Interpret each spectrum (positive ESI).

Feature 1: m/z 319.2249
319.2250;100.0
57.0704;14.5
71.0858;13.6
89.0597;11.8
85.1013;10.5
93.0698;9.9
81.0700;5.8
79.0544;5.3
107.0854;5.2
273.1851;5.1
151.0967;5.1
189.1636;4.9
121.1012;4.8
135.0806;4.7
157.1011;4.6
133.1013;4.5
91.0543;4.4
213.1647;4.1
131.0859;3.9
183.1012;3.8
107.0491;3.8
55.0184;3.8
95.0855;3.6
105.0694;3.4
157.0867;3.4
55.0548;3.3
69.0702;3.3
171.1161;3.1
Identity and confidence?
Composition C18H32NaO3+; not identified further. Another ion of the same compound would help confirm this. It comes off at 6.8 min.
Peak formulas, by exact mass: 55.0184 C3H3O+; 55.0548 C4H7+; 57.0704 C4H9+; 69.0702 C5H9+; 71.0858 C5H11+; 79.0544 C6H7+; 81.0700 C6H9+; 85.1013 C6H13+; 91.0543 C7H7+; 93.0698 C7H9+; 95.0855 C7H11+; 105.0694 C8H9+; 107.0491 C7H7O+; 107.0854 C8H11+; 121.1012 C9H13+; 131.0859 C10H11+; 133.1013 C10H13+; 135.0806 C9H11O+; 157.0867 C8H13O3+; 157.1011 C12H13+; 171.1161 C13H15+; 183.1012 C10H15O3+; 189.1636 C14H21+; 319.2250 precursor

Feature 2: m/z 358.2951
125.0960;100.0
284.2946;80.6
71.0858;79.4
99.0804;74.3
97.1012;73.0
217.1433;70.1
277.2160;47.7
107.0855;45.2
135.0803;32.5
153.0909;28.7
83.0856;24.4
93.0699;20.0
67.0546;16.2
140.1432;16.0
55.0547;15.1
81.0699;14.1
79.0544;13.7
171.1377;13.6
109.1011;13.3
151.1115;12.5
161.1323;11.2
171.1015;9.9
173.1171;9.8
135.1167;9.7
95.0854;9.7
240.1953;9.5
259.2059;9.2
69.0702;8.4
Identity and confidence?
Composition C20H40NO4+; not identified further. Class: Fatty Acyls. It comes off at 6.9 min.
Peak formulas, by exact mass: 55.0547 C4H7+; 67.0546 C5H7+; 69.0702 C5H9+; 71.0858 C5H11+; 79.0544 C6H7+; 81.0699 C6H9+; 83.0856 C6H11+; 93.0699 C7H9+; 95.0854 C7H11+; 97.1012 C7H13+; 99.0804 C6H11O+; 107.0855 C8H11+; 109.1011 C8H13+; 125.0960 C8H13O+; 135.0803 C9H11O+; 135.1167 C10H15+; 140.1432 C9H18N+; 151.1115 C10H15O+; 153.0909 C9H13O2+; 161.1323 C12H17+; 171.1015 C9H15O3+; 171.1377 C10H19O2+; 173.1171 C9H17O3+; 217.1433 C11H21O4+; 240.1953 C14H26NO2+; 259.2059 C18H27O+ (C2H13NO3 lost); 277.2160 C18H29O2+ (C2H11NO2 lost); 284.2946 C18H38NO+ (C2H2O3 lost)

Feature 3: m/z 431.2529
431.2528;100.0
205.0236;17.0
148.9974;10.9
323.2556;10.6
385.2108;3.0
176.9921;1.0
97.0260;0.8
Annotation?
Likely formula C20H41O6P ([M+Na]+, ion C20H41NaO6P+). It comes off at 6.9 min.
Peak formulas, by exact mass: 97.0260 C3H6NaO2+; 148.9974 C2H7NaO4P+; 176.9921 C3H7NaO5P+; 205.0236 C5H11NaO5P+; 323.2556 C18H36NaO3+; 385.2108 C18H35NaO5P+ (C2H6O lost); 431.2528 precursor

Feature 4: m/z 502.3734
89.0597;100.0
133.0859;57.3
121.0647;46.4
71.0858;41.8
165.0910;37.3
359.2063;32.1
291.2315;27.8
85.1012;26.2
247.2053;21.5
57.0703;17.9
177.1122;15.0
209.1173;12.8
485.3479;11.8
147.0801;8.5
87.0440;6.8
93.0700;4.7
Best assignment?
Composition C27H52NO7+; not identified further. It comes off at 6.9 min.
Peak formulas, by exact mass: 57.0703 C4H9+; 71.0858 C5H11+; 85.1012 C6H13+; 87.0440 C4H7O2+; 93.0700 C7H9+; 121.0647 C8H9O+; 147.0801 C10H11O+; 165.0910 C10H13O2+; 209.1173 C12H17O3+; 247.2053 C17H27O+; 359.2063 C18H31O7+; 485.3479 C27H49O7+ (NH3 lost)

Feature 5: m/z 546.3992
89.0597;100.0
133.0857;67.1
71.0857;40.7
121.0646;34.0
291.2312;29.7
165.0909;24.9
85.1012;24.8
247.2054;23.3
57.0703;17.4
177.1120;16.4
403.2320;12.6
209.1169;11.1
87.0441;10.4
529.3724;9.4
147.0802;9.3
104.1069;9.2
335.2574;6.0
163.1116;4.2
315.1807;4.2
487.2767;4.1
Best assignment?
Composition C29H56NO8+; not identified further. It comes off at 6.9 min.
Peak formulas, by exact mass: 57.0703 C4H9+; 71.0857 C5H11+; 85.1012 C6H13+; 87.0441 C4H7O2+; 121.0646 C8H9O+; 147.0802 C10H11O+; 163.1116 C11H15O+; 165.0909 C10H13O2+; 209.1169 C12H17O3+; 247.2054 C17H27O+; 291.2312 C19H31O2+; 315.1807 C16H27O6+; 403.2320 C20H35O8+; 529.3724 C29H53O8+ (NH3 lost)

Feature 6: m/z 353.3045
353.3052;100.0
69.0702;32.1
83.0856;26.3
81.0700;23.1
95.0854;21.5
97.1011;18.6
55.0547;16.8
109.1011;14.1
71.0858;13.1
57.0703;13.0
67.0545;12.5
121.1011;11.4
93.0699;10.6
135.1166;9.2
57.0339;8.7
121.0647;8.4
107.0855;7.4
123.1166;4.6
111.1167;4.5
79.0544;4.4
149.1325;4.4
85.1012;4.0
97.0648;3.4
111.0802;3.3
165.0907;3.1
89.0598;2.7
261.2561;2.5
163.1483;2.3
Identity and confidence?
Composition C22H41O3+; not identified further. Class: Glycerolipids. It comes off at 7.0 min.
Peak formulas, by exact mass: 55.0547 C4H7+; 57.0339 C3H5O+; 57.0703 C4H9+; 67.0545 C5H7+; 69.0702 C5H9+; 71.0858 C5H11+; 79.0544 C6H7+; 81.0700 C6H9+; 83.0856 C6H11+; 85.1012 C6H13+; 93.0699 C7H9+; 95.0854 C7H11+; 97.0648 C6H9O+; 97.1011 C7H13+; 107.0855 C8H11+; 109.1011 C8H13+; 111.0802 C7H11O+; 111.1167 C8H15+; 121.0647 C8H9O+; 121.1011 C9H13+; 123.1166 C9H15+; 135.1166 C10H15+; 149.1325 C11H17+; 163.1483 C12H19+; 165.0907 C10H13O2+; 353.3052 precursor

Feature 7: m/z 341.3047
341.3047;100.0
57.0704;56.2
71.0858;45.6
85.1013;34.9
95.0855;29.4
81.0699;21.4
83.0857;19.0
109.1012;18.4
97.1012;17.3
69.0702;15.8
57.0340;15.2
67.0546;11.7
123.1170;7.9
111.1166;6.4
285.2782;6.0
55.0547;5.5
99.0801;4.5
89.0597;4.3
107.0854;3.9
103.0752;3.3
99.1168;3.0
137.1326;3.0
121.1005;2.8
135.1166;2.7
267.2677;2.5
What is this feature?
[M+H-H2O]+ of MG 18:0, C21H42O4. It comes off at 7.0 min.
Peak formulas, by exact mass: 55.0547 C4H7+; 57.0340 C3H5O+; 57.0704 C4H9+; 67.0546 C5H7+; 69.0702 C5H9+; 71.0858 C5H11+; 81.0699 C6H9+; 83.0857 C6H11+; 85.1013 C6H13+; 95.0855 C7H11+; 97.1012 C7H13+; 99.0801 C6H11O+; 99.1168 C7H15+; 103.0752 C5H11O2+; 107.0854 C8H11+; 109.1012 C8H13+; 111.1166 C8H15+; 121.1005 C9H13+; 123.1170 C9H15+; 135.1166 C10H15+; 137.1326 C10H17+; 267.2677 C18H35O+ (C3H6O2 lost); 285.2782 C18H37O2+ (C3H4O lost); 341.3047 precursor

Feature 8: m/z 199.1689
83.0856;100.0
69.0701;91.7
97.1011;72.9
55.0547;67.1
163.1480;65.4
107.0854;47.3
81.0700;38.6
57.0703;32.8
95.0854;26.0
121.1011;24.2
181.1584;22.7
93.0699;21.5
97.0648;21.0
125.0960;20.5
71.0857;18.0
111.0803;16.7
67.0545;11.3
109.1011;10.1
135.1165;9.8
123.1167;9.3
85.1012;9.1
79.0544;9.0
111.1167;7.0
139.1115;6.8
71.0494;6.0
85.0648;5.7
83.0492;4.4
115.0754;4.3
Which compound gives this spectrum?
Composition C12H23O2+; not identified further. It comes off at 7.0 min.
Peak formulas, by exact mass: 55.0547 C4H7+; 57.0703 C4H9+; 67.0545 C5H7+; 69.0701 C5H9+; 71.0494 C4H7O+; 71.0857 C5H11+; 79.0544 C6H7+; 81.0700 C6H9+; 83.0492 C5H7O+; 83.0856 C6H11+; 85.0648 C5H9O+; 85.1012 C6H13+; 93.0699 C7H9+; 95.0854 C7H11+; 97.0648 C6H9O+; 97.1011 C7H13+; 107.0854 C8H11+ (C4H12O2 lost); 109.1011 C8H13+ (C4H10O2 lost); 111.0803 C7H11O+ (C5H12O lost); 111.1167 C8H15+ (C4H8O2 lost); 115.0754 C6H11O2+ (C6H12 lost); 121.1011 C9H13+ (C3H10O2 lost); 123.1167 C9H15+ (C3H8O2 lost); 125.0960 C8H13O+ (C4H10O lost); 135.1165 C10H15+ (C2H8O2 lost); 139.1115 C9H15O+ (C3H8O lost); 163.1480 C12H19+ (2 H2O lost); 181.1584 C12H21O+ (H2O lost)
Chance of each structure: 5-Dodecanolide, CCCCCCCC1CCCC(=O)O1 as [M+H]+ (0.30); 3-hydroxylauric acid, CCCCCCCCCC(O)CC(=O)O as [M+H-H2O]+ (0.03); other (0.67)

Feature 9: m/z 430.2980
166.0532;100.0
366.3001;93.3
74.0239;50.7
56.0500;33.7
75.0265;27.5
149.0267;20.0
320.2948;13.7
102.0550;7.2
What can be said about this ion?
Likely formula C23H43NO4S ([M+H]+, ion C23H44NO4S+). It comes off at 7.0 min.
Peak formulas, by exact mass: 56.0500 C3H6N+; 74.0239 C2H4NO2+; 75.0265 C3H7S+; 102.0550 C4H8NO2+; 149.0267 C5H9O3S+; 166.0532 C5H12NO3S+; 320.2948 C21H38NO+; 366.3001 C22H40NO3+ (CH4OS lost)

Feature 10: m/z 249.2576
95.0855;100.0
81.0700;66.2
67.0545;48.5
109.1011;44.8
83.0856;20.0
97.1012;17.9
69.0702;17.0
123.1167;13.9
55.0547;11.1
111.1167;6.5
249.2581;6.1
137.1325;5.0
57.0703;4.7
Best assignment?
Composition C18H33+; not identified further. It comes off at 7.0 min.
Peak formulas, by exact mass: 55.0547 C4H7+; 57.0703 C4H9+; 67.0545 C5H7+; 69.0702 C5H9+; 81.0700 C6H9+; 83.0856 C6H11+; 95.0855 C7H11+; 97.1012 C7H13+; 109.1011 C8H13+; 111.1167 C8H15+; 123.1167 C9H15+; 137.1325 C10H17+; 249.2581 precursor

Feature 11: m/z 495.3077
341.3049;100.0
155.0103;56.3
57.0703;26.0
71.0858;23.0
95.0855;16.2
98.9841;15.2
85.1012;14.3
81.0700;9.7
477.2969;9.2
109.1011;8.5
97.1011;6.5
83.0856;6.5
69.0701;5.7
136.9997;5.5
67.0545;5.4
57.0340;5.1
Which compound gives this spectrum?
Composition C24H48O8P+; not identified further. It comes off at 7.1 min.
Peak formulas, by exact mass: 57.0340 C3H5O+; 57.0703 C4H9+; 67.0545 C5H7+; 69.0701 C5H9+; 71.0858 C5H11+; 81.0700 C6H9+; 83.0856 C6H11+; 85.1012 C6H13+; 95.0855 C7H11+; 97.1011 C7H13+; 98.9841 H4O4P+; 109.1011 C8H13+; 136.9997 C3H6O4P+; 155.0103 C3H8O5P+; 341.3049 C21H41O3+; 477.2969 C24H46O7P+ (H2O lost)

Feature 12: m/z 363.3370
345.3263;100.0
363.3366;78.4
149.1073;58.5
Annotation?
Likely formula C23H42N2O ([M+H]+, ion C23H43N2O+). It comes off at 7.1 min.
Peak formulas, by exact mass: 149.1073 C9H13N2+; 345.3263 C23H41N2+ (H2O lost); 363.3366 precursor

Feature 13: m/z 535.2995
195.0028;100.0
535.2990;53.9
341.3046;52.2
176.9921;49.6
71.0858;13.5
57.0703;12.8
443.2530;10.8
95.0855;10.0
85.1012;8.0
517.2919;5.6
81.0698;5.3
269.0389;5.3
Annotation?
[M+Na]+ of LPG 18:0, C24H49O9P. It comes off at 7.1 min.
Peak formulas, by exact mass: 57.0703 C4H9+; 71.0858 C5H11+; 81.0698 C6H9+; 85.1012 C6H13+; 95.0855 C7H11+; 176.9921 C3H7NaO5P+; 195.0028 C3H9NaO6P+; 341.3046 C21H41O3+; 443.2530 C21H41NaO6P+ (C3H8O3 lost); 535.2990 precursor

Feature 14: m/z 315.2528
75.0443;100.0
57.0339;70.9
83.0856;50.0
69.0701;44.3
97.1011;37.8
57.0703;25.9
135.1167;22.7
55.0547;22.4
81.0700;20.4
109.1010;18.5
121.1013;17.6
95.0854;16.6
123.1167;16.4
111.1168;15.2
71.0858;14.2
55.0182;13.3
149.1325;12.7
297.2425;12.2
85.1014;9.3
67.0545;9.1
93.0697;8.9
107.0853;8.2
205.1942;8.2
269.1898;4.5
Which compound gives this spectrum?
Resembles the [M+H]+ spectrum of MG 18:1 (m/z 357.2999); the precursor differs by -C3H6. So [M+H]+ of C18H34O4. The scaffold is a hypothesis. It comes off at 7.1 min.
Peak formulas, by exact mass: 55.0182 C3H3O+; 55.0547 C4H7+; 57.0339 C3H5O+; 57.0703 C4H9+; 67.0545 C5H7+; 69.0701 C5H9+; 71.0858 C5H11+; 81.0700 C6H9+; 83.0856 C6H11+; 85.1014 C6H13+; 93.0697 C7H9+; 95.0854 C7H11+; 97.1011 C7H13+; 107.0853 C8H11+; 109.1010 C8H13+; 111.1168 C8H15+; 121.1013 C9H13+; 123.1167 C9H15+; 135.1167 C10H15+; 149.1325 C11H17+; 205.1942 C15H25+; 297.2425 C18H33O3+ (H2O lost)

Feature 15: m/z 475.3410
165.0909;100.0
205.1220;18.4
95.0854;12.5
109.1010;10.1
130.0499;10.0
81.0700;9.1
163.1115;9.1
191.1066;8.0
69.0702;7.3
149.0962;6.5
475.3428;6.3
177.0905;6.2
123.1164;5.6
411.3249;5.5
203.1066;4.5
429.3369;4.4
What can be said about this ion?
Composition C29H47O5+; not identified further. It comes off at 7.2 min.
Peak formulas, by exact mass: 69.0702 C5H9+; 81.0700 C6H9+; 95.0854 C7H11+; 109.1010 C8H13+; 123.1164 C9H15+; 149.0962 C10H13O+; 163.1115 C11H15O+; 165.0909 C10H13O2+; 177.0905 C11H13O2+; 191.1066 C12H15O2+; 203.1066 C13H15O2+; 205.1220 C13H17O2+; 411.3249 C28H43O2+ (CH2O2 + H2O lost); 429.3369 C28H45O3+ (CH2O2 lost); 475.3428 precursor

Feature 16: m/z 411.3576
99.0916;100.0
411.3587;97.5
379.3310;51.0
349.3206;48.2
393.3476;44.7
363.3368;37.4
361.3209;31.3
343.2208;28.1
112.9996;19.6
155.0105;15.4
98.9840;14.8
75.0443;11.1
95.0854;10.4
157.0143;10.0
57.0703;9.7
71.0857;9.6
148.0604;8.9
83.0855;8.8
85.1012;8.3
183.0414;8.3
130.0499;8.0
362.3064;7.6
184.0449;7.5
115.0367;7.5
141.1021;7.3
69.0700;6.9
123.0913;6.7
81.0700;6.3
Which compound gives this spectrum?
Ion formula probably C24H47N2O3+. It comes off at 7.2 min.
Peak formulas, by exact mass: 57.0703 C4H9+; 69.0700 C5H9+; 71.0857 C5H11+; 75.0443 C3H7O2+; 81.0700 C6H9+; 83.0855 C6H11+; 85.1012 C6H13+; 95.0854 C7H11+; 99.0916 C5H11N2+; 123.0913 C7H11N2+; 130.0499 C5H8NO3+; 141.1021 C7H13N2O+; 349.3206 C22H41N2O+ (C2H6O2 lost); 361.3209 C23H41N2O+ (CH6O2 lost); 363.3368 C23H43N2O+ (CH4O2 lost); 379.3310 C23H43N2O2+ (CH4O lost); 393.3476 C24H45N2O2+ (H2O lost); 411.3587 precursor

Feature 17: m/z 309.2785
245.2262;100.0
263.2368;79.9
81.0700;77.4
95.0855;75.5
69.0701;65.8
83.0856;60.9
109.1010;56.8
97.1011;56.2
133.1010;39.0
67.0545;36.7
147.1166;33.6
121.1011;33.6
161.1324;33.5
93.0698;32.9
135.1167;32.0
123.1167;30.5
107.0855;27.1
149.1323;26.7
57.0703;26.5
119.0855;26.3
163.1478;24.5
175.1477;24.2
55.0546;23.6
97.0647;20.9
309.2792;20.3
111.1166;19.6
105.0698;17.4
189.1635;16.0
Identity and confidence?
C20H36O2, seen as [M+H]+: FA 18:2 ethyl ester. It comes off at 7.3 min.
Peak formulas, by exact mass: 81.0700 C6H9+; 83.0856 C6H11+; 93.0698 C7H9+; 95.0855 C7H11+; 97.0647 C6H9O+; 97.1011 C7H13+; 105.0698 C8H9+; 107.0855 C8H11+; 109.1010 C8H13+; 111.1166 C8H15+; 119.0855 C9H11+; 121.1011 C9H13+; 123.1167 C9H15+; 133.1010 C10H13+; 135.1167 C10H15+; 147.1166 C11H15+; 149.1323 C11H17+; 161.1324 C12H17+; 163.1478 C12H19+; 245.2262 C18H29+ (C2H8O2 lost); 263.2368 C18H31O+ (C2H6O lost); 309.2792 precursor

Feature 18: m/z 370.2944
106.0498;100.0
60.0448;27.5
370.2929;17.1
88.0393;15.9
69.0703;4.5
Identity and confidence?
Composition C21H40NO4+; not identified further. It comes off at 7.3 min.
Peak formulas, by exact mass: 60.0448 C2H6NO+; 69.0703 C5H9+; 88.0393 C3H6NO2+; 106.0498 C3H8NO3+; 370.2929 precursor

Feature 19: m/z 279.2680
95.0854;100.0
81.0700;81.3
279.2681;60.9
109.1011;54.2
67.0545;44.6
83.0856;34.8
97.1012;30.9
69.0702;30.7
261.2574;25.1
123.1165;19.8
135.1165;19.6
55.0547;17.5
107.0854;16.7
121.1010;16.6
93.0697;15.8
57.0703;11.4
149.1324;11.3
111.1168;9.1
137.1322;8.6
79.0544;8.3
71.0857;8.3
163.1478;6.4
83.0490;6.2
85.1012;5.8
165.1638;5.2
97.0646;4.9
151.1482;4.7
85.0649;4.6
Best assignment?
Composition C19H35O+; not identified further. It comes off at 7.3 min.
Peak formulas, by exact mass: 55.0547 C4H7+; 57.0703 C4H9+; 67.0545 C5H7+; 69.0702 C5H9+; 71.0857 C5H11+; 79.0544 C6H7+; 81.0700 C6H9+; 83.0490 C5H7O+; 83.0856 C6H11+; 85.0649 C5H9O+; 85.1012 C6H13+; 93.0697 C7H9+; 95.0854 C7H11+; 97.0646 C6H9O+; 97.1012 C7H13+; 107.0854 C8H11+; 109.1011 C8H13+; 111.1168 C8H15+; 121.1010 C9H13+; 123.1165 C9H15+; 135.1165 C10H15+; 137.1322 C10H17+; 149.1324 C11H17+; 151.1482 C11H19+; 163.1478 C12H19+; 165.1638 C12H21+; 261.2574 C19H33+ (H2O lost); 279.2681 precursor

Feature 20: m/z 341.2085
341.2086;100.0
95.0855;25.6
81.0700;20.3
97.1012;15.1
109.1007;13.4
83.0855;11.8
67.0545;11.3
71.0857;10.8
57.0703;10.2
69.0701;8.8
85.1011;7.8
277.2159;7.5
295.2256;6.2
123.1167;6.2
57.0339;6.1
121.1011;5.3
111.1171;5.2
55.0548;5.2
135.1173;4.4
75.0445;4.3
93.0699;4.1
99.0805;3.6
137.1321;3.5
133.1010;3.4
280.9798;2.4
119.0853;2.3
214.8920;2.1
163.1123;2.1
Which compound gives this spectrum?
Ion formula probably C20H30NaO3+. Another ion of the same compound would help confirm this. It comes off at 7.4 min.
Peak formulas, by exact mass: 55.0548 C4H7+; 57.0339 C3H5O+; 57.0703 C4H9+; 67.0545 C5H7+; 69.0701 C5H9+; 71.0857 C5H11+; 75.0445 C3H7O2+; 81.0700 C6H9+; 83.0855 C6H11+; 85.1011 C6H13+; 93.0699 C7H9+; 95.0855 C7H11+; 97.1012 C7H13+; 99.0805 C6H11O+; 109.1007 C8H13+; 111.1171 C8H15+; 119.0853 C9H11+; 121.1011 C9H13+; 123.1167 C9H15+; 133.1010 C10H13+; 135.1173 C10H15+; 137.1321 C10H17+; 163.1123 C11H15O+; 277.2159 C18H29O2+ (C2HNaO lost); 341.2086 precursor

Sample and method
Source given for the study: environmental samples
MS platform: Q Exactive
Study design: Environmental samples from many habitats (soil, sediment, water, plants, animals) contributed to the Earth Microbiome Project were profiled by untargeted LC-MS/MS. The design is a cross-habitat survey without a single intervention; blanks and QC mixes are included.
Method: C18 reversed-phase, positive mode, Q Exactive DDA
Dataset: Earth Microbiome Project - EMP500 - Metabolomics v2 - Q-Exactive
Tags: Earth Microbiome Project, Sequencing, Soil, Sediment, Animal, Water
